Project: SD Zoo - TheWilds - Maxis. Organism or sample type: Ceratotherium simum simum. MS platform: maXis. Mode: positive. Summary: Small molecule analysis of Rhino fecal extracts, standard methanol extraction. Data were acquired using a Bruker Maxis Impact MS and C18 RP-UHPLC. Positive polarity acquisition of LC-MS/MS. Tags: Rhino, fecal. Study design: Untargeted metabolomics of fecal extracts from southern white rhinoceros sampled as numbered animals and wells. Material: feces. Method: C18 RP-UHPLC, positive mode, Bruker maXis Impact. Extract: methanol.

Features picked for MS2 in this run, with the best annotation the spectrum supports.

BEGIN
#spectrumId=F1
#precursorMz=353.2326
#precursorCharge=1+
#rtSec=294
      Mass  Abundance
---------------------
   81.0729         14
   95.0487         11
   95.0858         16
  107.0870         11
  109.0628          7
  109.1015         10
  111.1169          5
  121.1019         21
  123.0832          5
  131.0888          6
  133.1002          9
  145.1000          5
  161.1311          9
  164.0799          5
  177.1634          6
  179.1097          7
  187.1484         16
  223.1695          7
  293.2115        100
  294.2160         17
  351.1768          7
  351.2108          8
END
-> Composition C20H33O5+; not identified further. Estimated probability 0.96.
Peaks: 95.0487 = C6H7O+; 95.0858 = C7H11+; 109.1015 = C8H13+; 111.1169 = C8H15+; 121.1019 = C9H13+; 177.1634 = C13H21+ (loss of C7H12O5); 187.1484 = C14H19+ (loss of C6H14O5); 223.1695 = C14H23O2+ (loss of C6H10O3); 293.2115 = C18H29O3+ (loss of C2H4O2)

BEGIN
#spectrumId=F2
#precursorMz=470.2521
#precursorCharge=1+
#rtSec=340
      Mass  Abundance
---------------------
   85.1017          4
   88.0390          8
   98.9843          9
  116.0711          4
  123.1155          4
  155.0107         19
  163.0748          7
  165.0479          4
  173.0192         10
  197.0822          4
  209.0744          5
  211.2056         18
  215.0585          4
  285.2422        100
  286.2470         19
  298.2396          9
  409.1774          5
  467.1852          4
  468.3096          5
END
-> Composition C20H41NO9P+; not identified further. Likely class: Glycerophospholipids. Estimated probability 0.99.
Peaks: 85.1017 = C6H13+; 88.0390 = C3H6NO2+; 98.9843 = H4O4P+; 116.0711 = C5H10NO2+; 155.0107 = C3H8O5P+; 163.0748 = C10H11O2+; 211.2056 = C14H27O+; 285.2422 = C17H33O3+ (loss of C3H8NO6P)

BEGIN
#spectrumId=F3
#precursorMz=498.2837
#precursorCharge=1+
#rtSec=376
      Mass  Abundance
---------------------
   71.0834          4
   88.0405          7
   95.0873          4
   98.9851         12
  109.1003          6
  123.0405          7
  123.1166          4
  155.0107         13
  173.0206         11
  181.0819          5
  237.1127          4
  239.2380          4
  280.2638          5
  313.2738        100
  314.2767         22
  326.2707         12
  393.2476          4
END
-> Composition C22H45NO9P+; not identified further. Likely class: Glycerophospholipids. Estimated probability 1.00.
Peaks: 98.9851 = H4O4P+; 123.1166 = C9H15+; 155.0107 = C3H8O5P+; 173.0206 = C3H10O6P+; 280.2638 = C18H34NO+; 313.2738 = C19H37O3+ (loss of C3H8NO6P)

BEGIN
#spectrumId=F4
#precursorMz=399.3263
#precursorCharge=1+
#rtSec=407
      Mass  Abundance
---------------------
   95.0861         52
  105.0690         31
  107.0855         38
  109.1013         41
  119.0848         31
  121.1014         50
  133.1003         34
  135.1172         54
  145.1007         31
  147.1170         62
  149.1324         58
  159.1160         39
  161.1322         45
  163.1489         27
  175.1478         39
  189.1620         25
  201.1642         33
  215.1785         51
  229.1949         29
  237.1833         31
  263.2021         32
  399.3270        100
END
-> Composition C27H43O2+; not identified further. Estimated probability 1.00.
Peaks: 95.0861 = C7H11+; 107.0855 = C8H11+; 109.1013 = C8H13+; 119.0848 = C9H11+; 121.1014 = C9H13+; 135.1172 = C10H15+; 145.1007 = C11H13+; 147.1170 = C11H15+; 149.1324 = C11H17+; 161.1322 = C12H17+; 163.1489 = C12H19+; 175.1478 = C13H19+; 201.1642 = C15H21+ (loss of C12H22O2); 229.1949 = C17H25+ (loss of C10H18O2); 399.3270 = precursor
